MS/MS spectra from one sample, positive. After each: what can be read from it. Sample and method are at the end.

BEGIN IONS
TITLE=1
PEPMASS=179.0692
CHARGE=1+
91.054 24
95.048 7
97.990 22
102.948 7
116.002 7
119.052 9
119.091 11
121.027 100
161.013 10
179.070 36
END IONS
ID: Ion formula C10H11O3+; adduct and structure open. Another ion of the same compound would help confirm this. Retention time: 3.0 min.
Fragment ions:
- 179.070: precursor
- 121.027: C7H5O2+ (loss of C3H6O)
- 95.048: C6H7O+ (loss of C4H4O2)
- 91.054: C7H7+ (loss of C3H4O3)

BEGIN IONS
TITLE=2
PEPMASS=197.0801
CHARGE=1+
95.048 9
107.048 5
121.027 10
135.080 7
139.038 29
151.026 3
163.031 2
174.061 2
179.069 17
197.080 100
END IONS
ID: Likely formula C10H12O4 ([M+H]+, ion C10H13O4+). Class: Benzene and substituted derivatives. Retention time: 3.0 min.
Fragment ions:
- 197.080: precursor
- 179.069: C10H11O3+ (loss of H2O)
- 139.038: C7H7O3+ (loss of C3H6O)
- 135.080: C9H11O+ (loss of CH2O3)
- 121.027: C7H5O2+ (loss of C3H8O2)
- 107.048: C7H7O+ (loss of C3H6O3)
- 95.048: C6H7O+
Structure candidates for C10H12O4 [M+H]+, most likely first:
- 16% 4-(3-hydroxypropoxy)benzoic acid, O=C(O)c1ccc(OCCCO)cc1
- 84% other

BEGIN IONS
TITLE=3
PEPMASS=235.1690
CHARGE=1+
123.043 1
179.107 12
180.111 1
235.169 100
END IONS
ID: [M+H]+ of C15H22O2: 3,5-Ditert-butyl-4-hydroxybenzaldehyde, CC(C)(C)c1cc(C=O)cc(C(C)(C)C)c1O. Retention time: 6.0 min.
Fragment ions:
- 235.169: precursor
- 179.107: C11H15O2+ (piece *c1cc(C=O)cc(C(C)(C)C)c1O)
- 123.043: C7H7O2+
Structure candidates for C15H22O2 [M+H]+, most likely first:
- 91% 3,5-Ditert-butyl-4-hydroxybenzaldehyde, CC(C)(C)c1cc(C=O)cc(C(C)(C)C)c1O
- 5% 3,5-Di-tert-butylsalicylaldehyde, CC(C)(C)c1cc(C=O)c(O)c(C(C)(C)C)c1
- 4% other

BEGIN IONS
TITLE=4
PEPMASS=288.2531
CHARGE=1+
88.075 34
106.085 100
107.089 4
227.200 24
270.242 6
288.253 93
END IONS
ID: Ion formula C16H34NO3+; adduct and structure open. Class: Fatty Acyls. Retention time: 5.3 min.
Fragment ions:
- 288.253: precursor
- 270.242: C16H32NO2+ (loss of H2O)
- 227.200: C14H27O2+ (loss of C2H7NO)
- 106.085: C4H12NO2+
- 88.075: C4H10NO+

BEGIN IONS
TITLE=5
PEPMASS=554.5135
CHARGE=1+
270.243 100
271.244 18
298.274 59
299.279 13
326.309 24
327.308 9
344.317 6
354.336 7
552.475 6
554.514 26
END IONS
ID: Likely formula C34H67NO4 ([M+H]+, ion C34H68NO4+). Class: Fatty Acyls. Retention time: 10.2 min.
Fragment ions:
- 554.514: precursor
- 354.336: C22H44NO2+
- 298.274: C18H36NO2+
- 270.243: C16H32NO2+
Structure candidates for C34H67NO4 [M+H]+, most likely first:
- 12% CCCCCCCCCCCCCCCCCC(=O)OCCN(CCO)C(=O)CCCCCCCCCCC (in silico)
- 4% 2-(2-dodecanoyloxyethylamino)ethyl octadecanoate, CCCCCCCCCCCCCCCCCC(=O)OCCNCCOC(=O)CCCCCCCCCCC
- 84% other

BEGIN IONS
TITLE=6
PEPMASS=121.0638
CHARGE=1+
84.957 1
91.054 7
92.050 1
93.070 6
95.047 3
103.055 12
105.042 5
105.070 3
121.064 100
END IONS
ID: Ion formula C8H9O+; adduct and structure open. Retention time: 0.6 min.
Fragment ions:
- 121.064: precursor
- 103.055: C8H7+ (loss of H2O)
- 93.070: C7H9+ (loss of CO)
- 91.054: C7H7+ (loss of CH2O)

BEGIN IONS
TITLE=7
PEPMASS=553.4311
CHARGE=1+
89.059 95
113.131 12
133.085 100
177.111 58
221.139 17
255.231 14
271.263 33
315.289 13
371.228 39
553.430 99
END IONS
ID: Likely formula C29H60O9 ([M+H]+, ion C29H61O9+). Class: Organooxygen compounds. Retention time: 7.0 min.
Fragment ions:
- 553.430: precursor
- 315.289: C19H39O3+
- 271.263: C17H35O2+
- 255.231: C16H31O2+
- 177.111: C8H17O4+
- 133.085: C6H13O3+
- 89.059: C4H9O2+
Structure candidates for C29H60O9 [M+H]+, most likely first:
- 36% CCCCCCCCCCCCCOCCOCCOCCOCCOCCOCCOCCOCCO
- 5% CC(C)CCCCCCCCCCOCCOCCOCCOCCOCCOCCOCCOCCO
- 59% other

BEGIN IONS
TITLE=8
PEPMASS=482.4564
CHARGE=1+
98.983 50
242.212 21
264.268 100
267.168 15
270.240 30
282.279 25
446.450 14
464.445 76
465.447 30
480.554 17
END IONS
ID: Head-group and chain ions give ceramide: Cer 18:1;O2/12:0, C30H59NO3, [M+H]+. Retention time: 8.8 min.
Fragment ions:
- 464.445: C30H58NO2+ (loss of H2O)
- 282.279: C18H36NO+
- 270.240: C16H32NO2+
- 264.268: C18H34N+

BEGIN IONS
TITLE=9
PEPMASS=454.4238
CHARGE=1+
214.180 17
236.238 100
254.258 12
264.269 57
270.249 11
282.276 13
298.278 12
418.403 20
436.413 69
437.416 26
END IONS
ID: ceramide; Cer 28:1;O2; C28H55NO3; [M+H]+. Retention time: 8.3 min.
Fragment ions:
- 436.413: C28H54NO2+ (loss of H2O)
- 418.403: C28H52NO+ (loss of 2 H2O)
- 214.180: C12H24NO2+

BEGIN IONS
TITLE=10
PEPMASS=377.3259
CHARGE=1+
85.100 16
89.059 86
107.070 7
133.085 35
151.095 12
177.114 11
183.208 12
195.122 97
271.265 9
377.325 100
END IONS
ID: Likely formula C21H44O5 ([M+H]+, ion C21H45O5+). Class: Organooxygen compounds. Retention time: 7.1 min.
Fragment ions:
- 377.325: precursor
- 195.122: C8H19O5+
- 183.208: C13H27+
- 151.095: C6H15O4+
- 107.070: C4H11O3+
- 85.100: C6H13+
Structure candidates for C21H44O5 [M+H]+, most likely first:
- 43% 2-[2-[2-(2-tridecoxyethoxy)ethoxy]ethoxy]ethanol, CCCCCCCCCCCCCOCCOCCOCCOCCO
- 5% 2-[2-[2-[2-(11-methyldodecoxy)ethoxy]ethoxy]ethoxy]ethanol, CC(C)CCCCCCCCCCOCCOCCOCCOCCO
- 52% other

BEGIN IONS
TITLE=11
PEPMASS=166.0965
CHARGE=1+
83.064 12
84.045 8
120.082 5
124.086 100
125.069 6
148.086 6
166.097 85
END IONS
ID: Likely formula C8H11N3O ([M+H]+, ion C8H12N3O+). Retention time: 10.4 min.
Fragment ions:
- 166.097: precursor
- 148.086: C8H10N3+ (loss of H2O)
- 124.086: C6H10N3+ (loss of C2H2O)
Structure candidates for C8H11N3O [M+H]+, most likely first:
- 7% CC(=O)Nc1cnc(C)nc1C (in silico)
- 7% N-(2,5-dimethylpyrimidin-4-yl)acetamide, CC(=O)Nc1nc(C)ncc1C (in silico)
- 6% N-(4,6-dimethylpyrimidin-2-yl)acetamide, CC(=O)Nc1nc(C)cc(C)n1
- 6% 1-(4,6-dimethyl-1,3,5-triazin-2-yl)propan-2-one, CC(=O)Cc1nc(C)nc(C)n1
- 3% N-(2,6-dimethylpyrimidin-4-yl)acetamide, CC(=O)Nc1cc(C)nc(C)n1 (in silico)
- 71% other

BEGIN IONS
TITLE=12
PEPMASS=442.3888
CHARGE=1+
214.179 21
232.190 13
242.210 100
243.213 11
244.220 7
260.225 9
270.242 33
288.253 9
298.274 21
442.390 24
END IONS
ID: Likely formula C26H51NO4 ([M+H]+, ion C26H52NO4+). Class: Fatty Acyls. Retention time: 8.1 min.
Fragment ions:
- 442.390: precursor
- 298.274: C18H36NO2+
- 288.253: C16H34NO3+
- 270.242: C16H32NO2+
- 242.210: C14H28NO2+
- 232.190: C12H26NO3+
- 214.179: C12H24NO2+

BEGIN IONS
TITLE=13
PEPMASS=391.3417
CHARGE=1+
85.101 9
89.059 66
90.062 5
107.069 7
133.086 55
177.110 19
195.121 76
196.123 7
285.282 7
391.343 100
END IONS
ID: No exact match. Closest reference: 3,6,9,12-Tetraoxatetracosan-1-ol, CCCCCCCCCCCCOCCOCCOCCOCCO ([M+H]+ 363.3105), shifted by +28.0313 (+C2H4). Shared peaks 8, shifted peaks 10. Ion C22H47O5+, neutral C22H46O5. The scaffold is a hypothesis. Retention time: 7.4 min.
Fragment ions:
- 391.343: precursor
- 195.121: C8H19O5+
- 107.069: C4H11O3+
- 85.101: C6H13+

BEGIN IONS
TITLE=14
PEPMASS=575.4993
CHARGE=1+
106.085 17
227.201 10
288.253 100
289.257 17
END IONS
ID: Ion formula C32H67N2O6+; adduct and structure open. Class: Fatty Acyls. Retention time: 5.3 min.
Fragment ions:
- 288.253: C16H34NO3+
- 106.085: C4H12NO2+

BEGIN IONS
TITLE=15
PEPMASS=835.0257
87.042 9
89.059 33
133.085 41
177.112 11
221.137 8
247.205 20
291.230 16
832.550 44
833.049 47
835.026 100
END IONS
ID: Unknown. Retention time: 6.2 min.

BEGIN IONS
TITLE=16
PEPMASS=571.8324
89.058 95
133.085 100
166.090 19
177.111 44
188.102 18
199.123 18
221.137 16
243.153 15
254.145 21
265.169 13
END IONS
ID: No annotation. Retention time: 3.7 min.

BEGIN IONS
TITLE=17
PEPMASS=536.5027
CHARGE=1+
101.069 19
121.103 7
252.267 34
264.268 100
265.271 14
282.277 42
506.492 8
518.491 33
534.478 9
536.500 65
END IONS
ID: Fragments are those of a ceramide. Mass fits Cer 18:1;O2/16:1, C34H65NO3, as [M+H]+. Retention time: 9.6 min.
Fragment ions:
- 536.500: precursor
- 518.491: C34H64NO2+ (loss of H2O)
- 506.492: C33H64NO2+ (loss of CH2O)
- 282.277: C18H36NO+
- 264.268: C18H34N+
- 252.267: C17H34N+

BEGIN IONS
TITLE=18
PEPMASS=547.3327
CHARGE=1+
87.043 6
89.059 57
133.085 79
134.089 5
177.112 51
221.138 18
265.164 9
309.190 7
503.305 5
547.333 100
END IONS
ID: Ion formula C24H51O13+; adduct and structure open. Class: Organooxygen compounds. Retention time: 3.1 min.
Fragment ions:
- 547.333: precursor
- 503.305: C22H47O12+ (loss of C2H4O)
- 309.190: C14H29O7+
- 265.164: C12H25O6+
- 221.138: C10H21O5+
- 177.112: C8H17O4+
- 133.085: C6H13O3+
- 89.059: C4H9O2+
- 87.043: C4H7O2+

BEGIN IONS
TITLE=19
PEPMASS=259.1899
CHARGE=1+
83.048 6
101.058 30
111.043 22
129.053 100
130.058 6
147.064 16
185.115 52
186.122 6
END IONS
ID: C14H26O4, seen as [M+H]+. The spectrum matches dibutyladipate, CCCCOC(=O)CCCCC(=O)OCCCC (MSI level 2). Class: Lipids and lipid-like molecules / Fatty Acyls. Retention time: 6.2 min.
Fragment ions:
- 185.115: C10H17O3+ (piece *C(=O)CCCCC(=O)OCCCC)
- 147.064: C6H11O4+
- 129.053: C6H9O3+
- 111.043: C6H7O2+
- 83.048: C5H7O+

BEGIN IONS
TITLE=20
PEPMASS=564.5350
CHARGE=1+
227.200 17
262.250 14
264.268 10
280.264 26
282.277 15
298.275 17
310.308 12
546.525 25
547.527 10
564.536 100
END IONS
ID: ceramide; Cer 36:2;O2; C36H69NO3; [M+H]+. Retention time: 9.5 min.
Fragment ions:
- 564.536: precursor
- 310.308: C20H40NO+
- 282.277: C18H36NO+
- 264.268: C18H34N+
- 262.250: C18H32N+
- 227.200: C14H27O2+

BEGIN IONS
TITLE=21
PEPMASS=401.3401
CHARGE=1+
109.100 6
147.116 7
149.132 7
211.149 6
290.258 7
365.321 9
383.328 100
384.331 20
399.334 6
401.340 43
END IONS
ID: Likely formula C27H44O2 ([M+H]+, ion C27H45O2+). Class: Steroids and steroid derivatives. Retention time: 7.8 min.
Fragment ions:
- 401.340: precursor
- 383.328: C27H43O+ (loss of H2O)
- 149.132: C11H17+
- 147.116: C11H15+
- 109.100: C8H13+
Structure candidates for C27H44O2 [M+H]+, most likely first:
- 33% alfacalcidol, C=C1C(=CC=C2CCCC3(C)C2CCC3C(C)CCCC(C)C)CC(O)CC1O
- 12% cholesta-5,7-dien-3beta,25-diol, CC(CCCC(C)(C)O)C1CCC2C3=CC=C4CC(O)CCC4(C)C3CCC21C
- 8% 7-Dehydrocholesterol 5,6-oxide, CC(C)CCCC(C)C1CCC2C3=CC4OC45CC(O)CCC5(C)C3CCC21C
- 8% cholesta-5,7-dien-3beta,24S-diol, CC(C)C(O)CCC(C)C1CCC2C3=CC=C4CC(O)CCC4(C)C3CCC21C
- 39% other

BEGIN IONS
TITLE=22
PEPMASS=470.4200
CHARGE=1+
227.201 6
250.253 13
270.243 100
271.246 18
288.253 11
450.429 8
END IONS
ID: Likely formula C28H55NO4 ([M+H]+, ion C28H56NO4+). Class: Fatty Acyls. Retention time: 8.6 min.
Fragment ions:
- 288.253: C16H34NO3+
- 270.243: C16H32NO2+
- 250.253: C17H32N+
Structure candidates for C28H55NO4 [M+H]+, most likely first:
- 43% 2-[dodecanoyl(2-hydroxyethyl)amino]ethyl dodecanoate, CCCCCCCCCCCC(=O)OCCN(CCO)C(=O)CCCCCCCCCCC
- 8% 2-(2-dodecanoyloxyethylamino)ethyl dodecanoate, CCCCCCCCCCCC(=O)OCCNCCOC(=O)CCCCCCCCCCC
- 49% other

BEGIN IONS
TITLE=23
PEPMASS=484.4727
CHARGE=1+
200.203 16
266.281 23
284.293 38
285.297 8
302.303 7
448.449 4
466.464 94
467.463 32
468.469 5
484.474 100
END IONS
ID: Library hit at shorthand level: Cer 30:0;O2 | C30H61NO3 | [M+H]+. (ceramide). Retention time: 9.0 min.
Fragment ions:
- 484.474: precursor
- 448.449: C30H58NO+ (loss of 2 H2O)
- 302.303: C18H40NO2+
- 284.293: C18H38NO+
- 266.281: C18H36N+

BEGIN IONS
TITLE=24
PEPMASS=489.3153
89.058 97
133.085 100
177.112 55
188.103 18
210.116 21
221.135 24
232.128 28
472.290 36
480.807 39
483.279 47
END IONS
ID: Unknown. Retention time: 3.6 min.

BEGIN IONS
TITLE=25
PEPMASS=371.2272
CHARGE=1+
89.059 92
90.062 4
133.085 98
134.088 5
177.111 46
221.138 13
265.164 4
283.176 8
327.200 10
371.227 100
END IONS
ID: Ion formula C16H35O9+; adduct and structure open. Class: Organooxygen compounds. Retention time: 2.7 min.
Fragment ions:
- 371.227: precursor
- 327.200: C14H31O8+ (loss of C2H4O)
- 265.164: C12H25O6+
- 221.138: C10H21O5+
- 177.111: C8H17O4+
- 133.085: C6H13O3+
- 89.059: C4H9O2+

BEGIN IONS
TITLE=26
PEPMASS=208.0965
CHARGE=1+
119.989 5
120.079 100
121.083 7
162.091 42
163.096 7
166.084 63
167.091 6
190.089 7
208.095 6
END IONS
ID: N-acetylphenylalanine, C11H13NO3, [M+H]+, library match (level 2). SMILES CC(=O)NC(Cc1ccccc1)C(=O)O. (Organic acids and derivatives / Carboxylic acids and derivatives). Retention time: 2.9 min.
Fragment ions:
- 208.095: precursor
- 166.084: C9H12NO2+ (loss of C2H2O)
- 162.091: C10H12NO+ (loss of CH2O2)
- 120.079: C8H10N+ phenylalanine immonium

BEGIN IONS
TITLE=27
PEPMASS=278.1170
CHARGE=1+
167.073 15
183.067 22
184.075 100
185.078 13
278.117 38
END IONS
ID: Formula only (level 4): C18H15NO2, [M+H]+. Retention time: 2.7 min.
Fragment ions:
- 278.117: precursor
- 184.075: C12H10NO+ (loss of C6H6O)
- 183.067: C12H9NO+•
- 167.073: C12H9N+•

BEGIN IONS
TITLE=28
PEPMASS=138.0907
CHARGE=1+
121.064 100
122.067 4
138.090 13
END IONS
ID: Putatively Tyramine (C8H11NO, [M+H]+): c1(O)ccc(CCN)cc1 Could also be m-Tyramine (NCCc1cccc(O)c1). Class: Benzene and substituted derivatives. Retention time: 0.5 min.
Fragment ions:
- 138.090: precursor
- 121.064: C8H9O+ (loss of NH3)

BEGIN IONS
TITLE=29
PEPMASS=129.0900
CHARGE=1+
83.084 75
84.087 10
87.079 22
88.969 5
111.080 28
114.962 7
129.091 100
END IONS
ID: Ion formula C7H13O2+; adduct and structure open. Retention time: 2.7 min.
Fragment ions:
- 129.091: precursor
- 111.080: C7H11O+ (loss of H2O)
- 87.079: C5H11O+ (loss of C2H2O)
- 83.084: C6H11+ (loss of CH2O2)

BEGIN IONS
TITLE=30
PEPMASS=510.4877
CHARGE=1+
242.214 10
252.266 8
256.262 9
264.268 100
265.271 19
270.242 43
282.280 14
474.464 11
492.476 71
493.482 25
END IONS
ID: Lipid: Cer 18:1;O2/14:0 (C32H63NO3, [M+H]+). Retention time: 9.3 min.
Fragment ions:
- 492.476: C32H62NO2+ (loss of H2O)
- 474.464: C32H60NO+ (loss of 2 H2O)
- 270.242: C16H32NO2+
- 264.268: C18H34N+
- 256.262: C16H34NO+
- 252.266: C17H34N+

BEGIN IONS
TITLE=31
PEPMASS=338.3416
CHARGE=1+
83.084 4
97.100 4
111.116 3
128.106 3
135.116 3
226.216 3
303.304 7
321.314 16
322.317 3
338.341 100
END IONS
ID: Lipid FA 22:1 amide (C22H43NO, [M+H]+), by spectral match. (fatty acid amide). Retention time: 8.4 min.
Fragment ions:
- 338.341: precursor
- 321.314: C22H41O+ (loss of NH3)
- 303.304: C22H39+ (loss of H2O + NH3)
- 226.216: C14H28NO+
- 135.116: C10H15+
- 128.106: C7H14NO+
- 111.116: C8H15+
- 97.100: C7H13+
- 83.084: C6H11+

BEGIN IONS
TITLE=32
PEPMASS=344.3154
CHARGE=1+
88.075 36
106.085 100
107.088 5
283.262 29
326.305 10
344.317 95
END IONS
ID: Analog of Lauryl diethanolamide (CCCCCCCCCCCC(=O)N(CCO)CCO); mass difference +56.0626, +C4H8. (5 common, 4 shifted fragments) Formula C20H41NO3, [M+H]+. Probably C4H8 more (longer chain); the site is not known. The link is tentative. Retention time: 6.7 min.
Fragment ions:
- 344.317: precursor
- 326.305: C20H40NO2+ (loss of H2O)
- 283.262: C18H35O2+ (loss of C2H7NO)
- 106.085: C4H12NO2+
- 88.075: C4H10NO+

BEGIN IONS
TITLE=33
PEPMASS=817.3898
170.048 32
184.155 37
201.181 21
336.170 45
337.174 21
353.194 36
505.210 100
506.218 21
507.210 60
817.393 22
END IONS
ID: Not annotated. Retention time: 5.2 min.

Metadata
Sample origin: Homo sapiens
Acquired on: maXis impact HD
Preparation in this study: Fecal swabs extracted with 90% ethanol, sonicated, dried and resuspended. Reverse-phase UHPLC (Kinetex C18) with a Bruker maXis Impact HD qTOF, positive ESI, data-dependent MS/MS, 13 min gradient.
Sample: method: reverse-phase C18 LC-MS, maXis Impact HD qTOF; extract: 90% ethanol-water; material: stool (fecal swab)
Title: American Gut Phase 1 - Metabolomics
Keywords: human, stool, fecal, metabolome
